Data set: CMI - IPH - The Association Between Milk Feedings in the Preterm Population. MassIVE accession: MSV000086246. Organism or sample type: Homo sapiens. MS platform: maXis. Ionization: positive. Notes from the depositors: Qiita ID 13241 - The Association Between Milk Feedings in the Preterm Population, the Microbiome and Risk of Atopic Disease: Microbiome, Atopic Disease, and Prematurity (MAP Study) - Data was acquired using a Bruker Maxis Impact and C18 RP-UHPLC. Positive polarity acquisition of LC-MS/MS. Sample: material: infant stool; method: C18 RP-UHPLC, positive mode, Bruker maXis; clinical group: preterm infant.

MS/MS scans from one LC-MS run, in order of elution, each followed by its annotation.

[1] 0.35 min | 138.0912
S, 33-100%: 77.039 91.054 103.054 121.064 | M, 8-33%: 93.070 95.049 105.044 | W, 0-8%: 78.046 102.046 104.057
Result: Ion formula C8H12NO+; adduct and structure open. Class: Benzene and substituted derivatives.
Peak assignments: 77.039 = C6H5+ (loss of C2H7NO); 91.054 = C7H7+ (loss of CH5NO); 93.070 = C7H9+ (loss of CH3NO); 95.049 = C6H7O+ (loss of C2H5N); 103.054 = C8H7+ (loss of H2O + NH3); 121.064 = C8H9O+ (loss of NH3)

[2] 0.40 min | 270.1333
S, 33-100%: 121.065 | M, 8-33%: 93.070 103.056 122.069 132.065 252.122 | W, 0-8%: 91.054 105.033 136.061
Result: Ion C13H20NO5+, likely [M+H]+ of C13H19NO5; structure open. Class: Phenols.
Peak assignments: 91.054 = C7H7+; 93.070 = C7H9+; 103.056 = C8H7+; 105.033 = C7H5O+; 121.065 = C8H9O+; 132.065 = C5H10NO3+; 136.061 = C4H10NO4+; 252.122 = C13H18NO4+ (loss of H2O)

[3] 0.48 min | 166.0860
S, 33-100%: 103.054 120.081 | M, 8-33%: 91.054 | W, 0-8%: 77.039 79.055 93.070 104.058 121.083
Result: [M+H]+ of C9H11NO2: Phenylalanine, NC(Cc1ccccc1)C(=O)O. Class: Carboxylic acids and derivatives.
Peak assignments: 77.039 = C6H5+ phenyl; 79.055 = C6H7+ (*c1ccccc1); 91.054 = C7H7+ benzyl/tropylium; 93.070 = C7H9+ (*Cc1ccccc1); 103.054 = C8H7+ (loss of CH5NO2); 120.081 = C8H10N+ phenylalanine immonium
Ranked candidates for C9H11NO2 [M+H]+: 94% Phenylalanine, NC(Cc1ccccc1)C(=O)O; 6% something else

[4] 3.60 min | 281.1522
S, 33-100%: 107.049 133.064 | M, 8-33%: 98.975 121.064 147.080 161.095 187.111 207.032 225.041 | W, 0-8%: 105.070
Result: Ion formula C19H21O2+; adduct and structure open.
Peak assignments: 105.070 = C8H9+; 107.049 = C7H7O+; 121.064 = C8H9O+; 133.064 = C9H9O+; 147.080 = C10H11O+; 161.095 = C11H13O+; 187.111 = C13H15O+ (loss of C6H6O)
Ranked candidates: 7% 4-[7-(4-hydroxyphenyl)hepta-1,6-dienyl]phenol, Oc1ccc(C=CCCCC=Cc2ccc(O)cc2)cc1 as [M+H]+; 5% 1,7-bis(4-hydroxyphenyl)-(6E)-6-hepten-3-ol, Oc1ccc(C=CCCC(O)CCc2ccc(O)cc2)cc1 as [M+H-H2O]+; 88% something else

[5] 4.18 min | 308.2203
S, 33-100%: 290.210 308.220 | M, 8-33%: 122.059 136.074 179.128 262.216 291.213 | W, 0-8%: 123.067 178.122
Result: Ion C18H30NO3+, likely [M+H]+ of C18H29NO3; structure open. Class: Pyridines and derivatives.
Peak assignments: 122.059 = C7H8NO+; 136.074 = C8H10NO+; 178.122 = C11H16NO+; 262.216 = C17H28NO+ (loss of CH2O2); 290.210 = C18H28NO2+ (loss of H2O); 308.220 = C18H30NO3+ (precursor)
Ranked candidates for C18H29NO3 [M+H]+: 7% 1-hydroxy-12-(5-hydroxy-6-methylpyridin-2-yl)dodecan-6-one, Cc1nc(CCCCCCC(=O)CCCCCO)ccc1O; 6% CCCCCc1nc(CCCCCCCC(=O)O)ccc1O (in silico); 87% something else

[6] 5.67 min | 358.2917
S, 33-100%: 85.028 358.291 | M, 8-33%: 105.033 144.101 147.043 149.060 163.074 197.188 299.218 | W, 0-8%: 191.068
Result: Ion formula C20H40NO4+; adduct and structure open. Class: Fatty Acyls.
Peak assignments: 85.028 = C4H5O2+; 105.033 = C7H5O+; 144.101 = C7H14NO2+; 149.060 = C9H9O2+; 163.074 = C10H11O2+; 197.188 = C13H25O+; 299.218 = C17H31O4+ (loss of C3H9N); 358.291 = C20H40NO4+ (precursor)

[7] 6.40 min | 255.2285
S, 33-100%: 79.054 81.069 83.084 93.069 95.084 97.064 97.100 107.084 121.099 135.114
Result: Ion formula C16H31O2+; adduct and structure open. Class: Fatty Acyls.
Peak assignments: 79.054 = C6H7+; 81.069 = C6H9+; 83.084 = C6H11+; 93.069 = C7H9+; 95.084 = C7H11+; 97.064 = C6H9O+; 97.100 = C7H13+; 107.084 = C8H11+; 121.099 = C9H13+

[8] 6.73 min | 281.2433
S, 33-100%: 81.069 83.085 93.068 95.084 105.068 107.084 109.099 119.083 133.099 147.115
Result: Ion formula C18H33O2+; adduct and structure open. Class: Fatty Acyls.
Peak assignments: 81.069 = C6H9+; 83.085 = C6H11+; 93.068 = C7H9+; 95.084 = C7H11+; 105.068 = C8H9+; 107.084 = C8H11+; 109.099 = C8H13+

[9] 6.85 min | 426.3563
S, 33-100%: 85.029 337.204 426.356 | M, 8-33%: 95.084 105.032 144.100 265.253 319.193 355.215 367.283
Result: Ion formula C25H48NO4+; adduct and structure open. Class: Fatty Acyls.
Peak assignments: 85.029 = C4H5O2+; 95.084 = C7H11+; 105.032 = C7H5O+; 144.100 = C7H14NO2+; 265.253 = C18H33O+; 367.283 = C22H39O4+ (loss of C3H9N); 426.356 = C25H48NO4+ (precursor)

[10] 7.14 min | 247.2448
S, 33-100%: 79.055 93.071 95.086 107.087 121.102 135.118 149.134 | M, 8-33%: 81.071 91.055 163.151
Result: Ion formula C18H31+; adduct and structure open.
Peak assignments: 79.055 = C6H7+; 81.071 = C6H9+; 91.055 = C7H7+; 93.071 = C7H9+; 95.086 = C7H11+; 107.087 = C8H11+; 121.102 = C9H13+; 135.118 = C10H15+; 149.134 = C11H17+ (loss of C7H14)

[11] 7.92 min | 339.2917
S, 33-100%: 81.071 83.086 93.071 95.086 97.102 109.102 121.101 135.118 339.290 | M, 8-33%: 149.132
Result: Ion C21H39O3+, likely [M+H-H2O]+ of C21H40O4; structure open. Class: Glycerolipids.
Peak assignments: 81.071 = C6H9+; 83.086 = C6H11+; 93.071 = C7H9+; 95.086 = C7H11+; 97.102 = C7H13+; 109.102 = C8H13+; 121.101 = C9H13+; 135.118 = C10H15+; 149.132 = C11H17+; 339.290 = C21H39O3+ (precursor)

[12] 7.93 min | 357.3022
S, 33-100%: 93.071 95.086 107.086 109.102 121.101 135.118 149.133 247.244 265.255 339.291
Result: Ion C21H41O4+, likely [M+H]+ of C21H40O4; structure open. Class: Glycerolipids.
Peak assignments: 93.071 = C7H9+; 95.086 = C7H11+; 107.086 = C8H11+; 109.102 = C8H13+; 121.101 = C9H13+; 135.118 = C10H15+; 149.133 = C11H17+; 247.244 = C18H31+; 265.255 = C18H33O+ (loss of C3H8O3); 339.291 = C21H39O3+ (loss of H2O)

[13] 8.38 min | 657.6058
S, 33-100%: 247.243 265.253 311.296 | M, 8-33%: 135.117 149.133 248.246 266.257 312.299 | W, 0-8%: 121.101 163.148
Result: Ion formula C40H81O6+; adduct and structure open. Class: Fatty Acyls.
Peak assignments: 121.101 = C9H13+; 135.117 = C10H15+; 149.133 = C11H17+; 163.148 = C12H19+; 247.243 = C18H31+; 265.253 = C18H33O+; 311.296 = C20H39O2+

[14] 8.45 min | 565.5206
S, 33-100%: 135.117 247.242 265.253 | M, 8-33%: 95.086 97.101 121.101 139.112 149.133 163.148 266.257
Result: Ion formula C36H69O4+; adduct and structure open. Class: Fatty Acyls.
Peak assignments: 95.086 = C7H11+; 97.101 = C7H13+; 121.101 = C9H13+; 135.117 = C10H15+; 139.112 = C9H15O+; 149.133 = C11H17+; 163.148 = C12H19+; 247.242 = C18H31+; 265.253 = C18H33O+

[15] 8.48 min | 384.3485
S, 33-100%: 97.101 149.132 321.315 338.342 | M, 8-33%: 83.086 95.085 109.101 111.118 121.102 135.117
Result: Ion C23H46NO3+, likely [M+H]+ of C23H45NO3; structure open.
Peak assignments: 83.086 = C6H11+; 95.085 = C7H11+; 97.101 = C7H13+; 109.101 = C8H13+; 111.118 = C8H15+; 121.102 = C9H13+; 135.117 = C10H15+; 149.132 = C11H17+; 321.315 = C22H41O+ (loss of CH5NO2); 338.342 = C22H44NO+ (loss of CH2O2)
Ranked candidates for C23H45NO3 [M+H]+: 25% 23-amino-23-oxotricosanoic acid, NC(=O)CCCCCCCCCCCCCCCCCCCCCC(=O)O; 75% something else

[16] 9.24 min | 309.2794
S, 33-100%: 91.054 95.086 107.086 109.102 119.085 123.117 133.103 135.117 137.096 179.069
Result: Ion formula C20H37O2+; adduct and structure open.
Peak assignments: 91.054 = C7H7+; 95.086 = C7H11+; 107.086 = C8H11+; 109.102 = C8H13+; 119.085 = C9H11+; 123.117 = C9H15+; 133.103 = C10H13+; 135.117 = C10H15+; 137.096 = C9H13O+

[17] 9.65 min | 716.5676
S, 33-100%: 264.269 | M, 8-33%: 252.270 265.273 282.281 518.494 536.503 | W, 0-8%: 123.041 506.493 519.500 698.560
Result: Ion C40H78NO9+, likely [M+H]+ of C40H77NO9; structure open. Class: Sphingolipids.
Peak assignments: 252.270 = C17H34N+; 264.269 = C18H34N+; 282.281 = C18H36NO+; 506.493 = C33H64NO2+; 518.494 = C34H64NO2+; 536.503 = C34H66NO3+; 698.560 = C40H76NO8+ (loss of H2O)

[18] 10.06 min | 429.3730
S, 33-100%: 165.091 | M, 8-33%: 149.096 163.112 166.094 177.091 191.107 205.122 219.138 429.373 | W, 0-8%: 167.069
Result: Ion formula C29H49O2+; adduct and structure open. Class: Prenol lipids.
Peak assignments: 149.096 = C10H13O+; 163.112 = C11H15O+; 165.091 = C10H13O2+; 177.091 = C11H13O2+; 191.107 = C12H15O2+; 205.122 = C13H17O2+; 219.138 = C14H19O2+; 429.373 = C29H49O2+ (precursor)
Ranked candidates: 12% Cc1c(C)c2c(c(C)c1O)C=CC(C)(CCCC(C)CCCC(C)CCCC(C)C)O2 as [M+H]+; 9% Tocopherylquinone, CC1=C(C)C(=O)C(CCC(C)(O)CCCC(C)CCCC(C)CCCC(C)C)=C(C)C1=O as [M+H-H2O]+; 4% Cc1c(C)c2c(c(C)c1O)CCC(C)(CCCC(C)CCCC(C)CCCC(C)(C)O)O2 as [M+H-H2O]+; 3% 13-hydroxy-alpha-tocopherol, Cc1c(C)c2c(c(C)c1O)CCC(C)(CCCC(C)CCCC(C)CCCC(C)CO)O2 as [M+H-H2O]+; 72% something else

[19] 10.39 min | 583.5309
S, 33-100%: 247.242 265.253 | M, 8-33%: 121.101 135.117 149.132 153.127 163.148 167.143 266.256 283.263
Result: Ion C36H71O5+, likely [M+H]+ of C36H70O5; structure open. Class: Fatty Acyls.
Peak assignments: 121.101 = C9H13+; 135.117 = C10H15+; 149.132 = C11H17+; 153.127 = C10H17O+; 163.148 = C12H19+; 167.143 = C11H19O+; 247.242 = C18H31+; 265.253 = C18H33O+; 283.263 = C18H35O2+
Ranked candidates for C36H70O5 [M+H]+: 15% 12-(12-hydroxyoctadecanoyloxy)octadecanoic acid, CCCCCCC(O)CCCCCCCCCCC(=O)OC(CCCCCC)CCCCCCCCCCC(=O)O; 8% 12-(7-hydroxyoctadecanoyloxy)octadecanoic acid, CCCCCCCCCCCC(O)CCCCCC(=O)OC(CCCCCC)CCCCCCCCCCC(=O)O; 5% 8-hydroxyoctadecanoyl 8-hydroxyoctadecanoate, CCCCCCCCCCC(O)CCCCCCC(=O)OC(=O)CCCCCCC(O)CCCCCCCCCC; 72% something else
